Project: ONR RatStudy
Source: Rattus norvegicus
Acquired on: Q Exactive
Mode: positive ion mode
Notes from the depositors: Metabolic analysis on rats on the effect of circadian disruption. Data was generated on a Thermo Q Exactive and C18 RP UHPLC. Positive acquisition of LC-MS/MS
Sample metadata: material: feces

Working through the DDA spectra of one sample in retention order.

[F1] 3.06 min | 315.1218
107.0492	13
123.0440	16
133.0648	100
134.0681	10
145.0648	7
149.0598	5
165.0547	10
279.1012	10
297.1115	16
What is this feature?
Fragments: 297.1115 C18H17O4+, 279.1012 C18H15O3+, 165.0547 C9H9O3+, 133.0648 C9H9O+, 123.0440 C7H7O2+, 107.0492 C7H7O+. The ion is C18H19O5+. Likely class: Furanoid lignans. Estimated probability 1.00.

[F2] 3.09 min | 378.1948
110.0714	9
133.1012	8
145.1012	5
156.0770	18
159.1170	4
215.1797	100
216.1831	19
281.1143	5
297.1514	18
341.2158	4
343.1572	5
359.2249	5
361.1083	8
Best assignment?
Not annotated.

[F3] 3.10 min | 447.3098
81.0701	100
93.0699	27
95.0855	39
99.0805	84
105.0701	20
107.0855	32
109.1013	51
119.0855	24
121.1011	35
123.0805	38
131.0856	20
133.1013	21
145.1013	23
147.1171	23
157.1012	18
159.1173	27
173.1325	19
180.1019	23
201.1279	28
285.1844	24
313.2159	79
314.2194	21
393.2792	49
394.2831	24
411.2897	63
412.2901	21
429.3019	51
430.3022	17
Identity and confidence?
Peaks explained: 313.2159 C21H29O2+, 99.0805 C6H11O+, 81.0701 C6H9+. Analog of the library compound (CC(C(O)CCC(C)(C)O)C1CCC2(O)C3=C(CCC12C)C1(C)CC(O)C(O)CC1C(=O)C3); mass difference -18.0106, -H2O. That gives C27H43O5+. Treat the relationship as a lead only.

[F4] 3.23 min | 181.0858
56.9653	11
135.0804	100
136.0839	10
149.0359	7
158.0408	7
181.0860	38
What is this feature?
Ion C10H13O3+, likely [M+H]+ of C10H12O3; structure open. Estimated probability 0.92.

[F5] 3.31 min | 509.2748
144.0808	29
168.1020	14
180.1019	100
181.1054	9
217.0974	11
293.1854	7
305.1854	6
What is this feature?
Unassigned.

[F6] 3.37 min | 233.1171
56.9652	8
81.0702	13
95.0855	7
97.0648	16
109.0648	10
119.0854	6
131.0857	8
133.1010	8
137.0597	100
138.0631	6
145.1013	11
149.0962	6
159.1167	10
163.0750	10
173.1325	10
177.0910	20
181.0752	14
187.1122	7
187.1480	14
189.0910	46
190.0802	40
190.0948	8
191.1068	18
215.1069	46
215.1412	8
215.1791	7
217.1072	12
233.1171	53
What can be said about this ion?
Main product ions: 215.1069 C14H15O2+, 189.0910 C12H13O2+, 177.0910 C11H13O2+, 137.0597 C8H9O2+. The ion is C14H17O3+. Estimated probability 1.00.

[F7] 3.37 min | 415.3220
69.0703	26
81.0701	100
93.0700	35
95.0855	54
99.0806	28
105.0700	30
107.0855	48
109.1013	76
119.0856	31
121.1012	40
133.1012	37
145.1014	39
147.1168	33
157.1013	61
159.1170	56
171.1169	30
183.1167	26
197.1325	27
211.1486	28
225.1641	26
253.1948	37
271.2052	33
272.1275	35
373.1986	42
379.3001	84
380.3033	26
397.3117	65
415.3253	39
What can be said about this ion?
Fragments: 397.3117 C27H41O2+, 159.1170 C12H15+, 157.1013 C12H13+, 109.1013 C8H13+, 95.0855 C7H11+, 81.0701 C6H9+. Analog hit: Solasodine | CC1CCC2(NC1)OC1CC3C4CC=C5CC(O)CCC5(C)C4CCC3(C)C1C2C | [M+H]+ | delta +0.9840 | +O -HN. Formula C27H42O3, [M+H]+. The formula is firmer than the structure.

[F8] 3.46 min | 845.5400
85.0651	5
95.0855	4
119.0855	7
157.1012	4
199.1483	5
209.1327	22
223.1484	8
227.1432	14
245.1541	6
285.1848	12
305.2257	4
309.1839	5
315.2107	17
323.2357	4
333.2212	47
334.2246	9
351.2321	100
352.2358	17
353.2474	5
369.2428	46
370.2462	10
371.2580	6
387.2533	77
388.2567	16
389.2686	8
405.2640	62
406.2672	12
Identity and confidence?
Main product ions: 405.2640 C24H37O5+, 387.2533 C24H35O4+, 369.2428 C24H33O3+, 351.2321 C24H31O2+, 333.2212 C24H29O+, 209.1327 C16H17+. The ion is C48H77O12+. Likely class: Steroids and steroid derivatives. Estimated probability 0.94.

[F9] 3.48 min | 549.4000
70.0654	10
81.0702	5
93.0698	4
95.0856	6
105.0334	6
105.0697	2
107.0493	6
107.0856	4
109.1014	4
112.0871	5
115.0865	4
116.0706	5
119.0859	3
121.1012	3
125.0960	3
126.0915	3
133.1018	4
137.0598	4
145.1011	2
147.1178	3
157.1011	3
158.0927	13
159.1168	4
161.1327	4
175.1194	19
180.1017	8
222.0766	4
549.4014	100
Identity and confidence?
Fragments: 180.1017 C10H14NO2+, 175.1194 C6H15N4O2+, 158.0927 C6H12N3O2+, 70.0654 C4H8N+. Ion C30H53N4O5+, likely [M+H]+ of C30H52N4O5; structure open. Estimated probability 0.97.

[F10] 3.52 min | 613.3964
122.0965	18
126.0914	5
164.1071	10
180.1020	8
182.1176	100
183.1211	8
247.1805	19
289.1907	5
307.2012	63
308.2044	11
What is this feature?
No annotation.

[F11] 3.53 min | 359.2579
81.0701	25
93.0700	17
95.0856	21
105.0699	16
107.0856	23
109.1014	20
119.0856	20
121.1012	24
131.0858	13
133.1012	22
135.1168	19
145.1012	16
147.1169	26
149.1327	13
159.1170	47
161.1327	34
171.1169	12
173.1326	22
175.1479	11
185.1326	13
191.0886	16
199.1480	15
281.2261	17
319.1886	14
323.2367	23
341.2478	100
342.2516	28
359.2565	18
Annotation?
Fragments: 341.2478 C23H33O2+, 323.2367 C23H31O+, 161.1327 C12H17+, 159.1170 C12H15+, 147.1169 C11H15+, 81.0701 C6H9+. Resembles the [M+H-2H2O]+ spectrum of Muricholic acid (CC(CCC(=O)O)C1CCC2C3C(O)C(O)C4CC(O)CCC4(C)C3CCC12C, m/z 373.2737); the precursor differs by -CH2. Ion formula C23H35O3+. The formula is firmer than the structure.

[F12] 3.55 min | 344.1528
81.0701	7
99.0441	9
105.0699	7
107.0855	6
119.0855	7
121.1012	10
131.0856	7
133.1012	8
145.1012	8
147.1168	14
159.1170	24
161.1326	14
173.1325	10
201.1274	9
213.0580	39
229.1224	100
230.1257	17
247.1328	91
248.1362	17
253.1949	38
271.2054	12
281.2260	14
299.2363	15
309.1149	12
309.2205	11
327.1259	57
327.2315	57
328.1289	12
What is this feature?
Fragments: 247.1328 C15H19O3+, 229.1224 C15H17O2+. Ion C16H26NO5S+, likely [M+NH4]+ of C16H22O5S; structure open. Estimated probability 0.96.

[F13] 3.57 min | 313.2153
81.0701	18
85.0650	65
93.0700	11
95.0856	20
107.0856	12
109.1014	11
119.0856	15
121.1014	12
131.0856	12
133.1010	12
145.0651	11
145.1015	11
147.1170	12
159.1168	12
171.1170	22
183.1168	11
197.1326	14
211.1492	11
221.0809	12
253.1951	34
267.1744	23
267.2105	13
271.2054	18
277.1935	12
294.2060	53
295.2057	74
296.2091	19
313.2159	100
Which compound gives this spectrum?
Fragments: 295.2057 C21H27O+, 85.0650 C5H9O+. The ion is C21H29O2+. Estimated probability 1.00.

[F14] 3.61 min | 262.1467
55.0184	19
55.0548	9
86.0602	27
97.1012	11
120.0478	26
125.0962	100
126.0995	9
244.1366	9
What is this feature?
Peaks explained: 244.1366 C12H22NO2S+, 125.0962 C8H13O+, 120.0478 C4H10NOS+, 97.1012 C7H13+, 86.0602 C4H8NO+, 55.0184 C3H3O+. Ion C12H24NO3S+, likely [M+H]+ of C12H23NO3S; structure open. Likely class: Fatty Acyls. Estimated probability 0.98.

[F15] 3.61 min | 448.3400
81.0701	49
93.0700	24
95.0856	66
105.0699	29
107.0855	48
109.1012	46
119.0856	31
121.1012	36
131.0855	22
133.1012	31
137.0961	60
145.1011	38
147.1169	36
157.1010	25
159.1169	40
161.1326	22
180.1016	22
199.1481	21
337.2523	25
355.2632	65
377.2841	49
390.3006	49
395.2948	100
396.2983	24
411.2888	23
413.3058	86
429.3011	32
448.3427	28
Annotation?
Fragment formulas: 413.3058 C27H41O3+, 395.2948 C27H39O2+. The ion is C27H46NO4+. Likely class: Steroids and steroid derivatives. Estimated probability 0.98.

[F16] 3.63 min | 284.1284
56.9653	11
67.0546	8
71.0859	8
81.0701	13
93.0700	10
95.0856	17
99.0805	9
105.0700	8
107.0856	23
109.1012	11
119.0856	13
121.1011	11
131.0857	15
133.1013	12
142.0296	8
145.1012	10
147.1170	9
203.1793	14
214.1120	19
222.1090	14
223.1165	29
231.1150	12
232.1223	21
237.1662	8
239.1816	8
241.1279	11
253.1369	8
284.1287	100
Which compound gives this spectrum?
Ion C12H23NNaO3S+, likely [M+Na]+ of C12H23NO3S; structure open. Likely class: Fatty Acyls. Another ion of the same compound would help confirm this. Estimated probability 0.92.

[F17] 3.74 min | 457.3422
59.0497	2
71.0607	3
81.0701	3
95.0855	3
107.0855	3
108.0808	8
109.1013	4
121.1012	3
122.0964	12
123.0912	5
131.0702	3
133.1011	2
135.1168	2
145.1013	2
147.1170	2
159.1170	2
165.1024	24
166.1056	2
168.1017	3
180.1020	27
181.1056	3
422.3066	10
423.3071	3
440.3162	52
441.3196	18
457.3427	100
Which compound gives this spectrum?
Fragment formulas: 440.3162 C28H42NO3+, 422.3066 C28H40NO2+, 180.1020 C10H14NO2+, 165.1024 C9H13N2O+, 122.0964 C8H12N+, 108.0808 C7H10N+. The ion is C28H45N2O3+. Estimated probability 0.96.

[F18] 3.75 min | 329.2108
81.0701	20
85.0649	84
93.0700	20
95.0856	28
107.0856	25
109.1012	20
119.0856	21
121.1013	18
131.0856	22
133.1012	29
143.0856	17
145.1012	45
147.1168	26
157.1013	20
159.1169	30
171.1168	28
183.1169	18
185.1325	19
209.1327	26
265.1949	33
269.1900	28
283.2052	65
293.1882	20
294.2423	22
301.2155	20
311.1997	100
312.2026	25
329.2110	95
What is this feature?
Assigned ions: 311.1997 C21H27O2+, 283.2052 C20H27O+. Level 3: related to the [M+H-H2O]+ ion of a known compound, CC1(C(=O)O)CCCC2(C)C1CCC13CC(CCC21)C1(CO)OC31, with +C (+12.0000 Da). That gives C21H29O3+. The scaffold is a hypothesis.

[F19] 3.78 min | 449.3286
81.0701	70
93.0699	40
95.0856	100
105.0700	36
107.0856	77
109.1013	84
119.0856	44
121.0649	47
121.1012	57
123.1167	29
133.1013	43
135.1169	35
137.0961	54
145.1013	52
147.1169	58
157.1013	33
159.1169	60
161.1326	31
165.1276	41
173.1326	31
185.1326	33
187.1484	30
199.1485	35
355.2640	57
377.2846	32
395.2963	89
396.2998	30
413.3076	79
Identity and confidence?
Assigned ions: 413.3076 C27H41O3+, 395.2963 C27H39O2+, 109.1013 C8H13+, 95.0856 C7H11+. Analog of 3a,7k-chenodeoxy-cholic-acid (CC(CCC(=O)O)C1CCC2C3C(=O)CC4CC(O)CCC4(C)C3CCC12C); mass difference +58.0419, +C3H6O. Likely C27H44O5, observed as [M+H]+. The link is tentative.

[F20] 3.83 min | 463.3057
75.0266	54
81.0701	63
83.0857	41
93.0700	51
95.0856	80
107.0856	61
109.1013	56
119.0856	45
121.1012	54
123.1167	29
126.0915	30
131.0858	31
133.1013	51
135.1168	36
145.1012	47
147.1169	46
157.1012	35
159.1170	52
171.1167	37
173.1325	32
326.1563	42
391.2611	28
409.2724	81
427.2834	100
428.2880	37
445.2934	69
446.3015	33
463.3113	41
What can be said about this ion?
Main product ions: 427.2834 C27H39O4+, 409.2724 C27H37O3+. The ion is C27H43O6+. Estimated probability 1.00.

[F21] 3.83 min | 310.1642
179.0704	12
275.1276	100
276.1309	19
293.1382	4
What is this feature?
Main product ions: 293.1382 C16H21O5+, 275.1276 C16H19O4+, 179.0704 C10H11O3+. Best ion formula, uncertain: C16H24NO5+. Estimated probability 0.60.

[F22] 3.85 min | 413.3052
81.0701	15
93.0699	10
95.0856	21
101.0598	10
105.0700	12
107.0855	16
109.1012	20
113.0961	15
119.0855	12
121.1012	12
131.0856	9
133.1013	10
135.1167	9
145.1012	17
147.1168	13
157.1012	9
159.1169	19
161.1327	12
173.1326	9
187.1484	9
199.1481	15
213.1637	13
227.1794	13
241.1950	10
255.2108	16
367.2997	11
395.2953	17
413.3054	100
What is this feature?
Assigned ions: 395.2953 C27H39O2+, 159.1169 C12H15+, 145.1012 C11H13+, 109.1012 C8H13+, 107.0855 C8H11+, 95.0856 C7H11+. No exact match. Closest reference: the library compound, CC(C=CC(=O)O)C1CCC2C3CCC4CC(O)CCC4(C)C3CC(O)C12C ([M+H-2H2O]+ 355.2632), shifted by +58.0419 (+C3H6O). Ion formula C27H41O3+. The formula is firmer than the structure. May be an in-source fragment of F19.
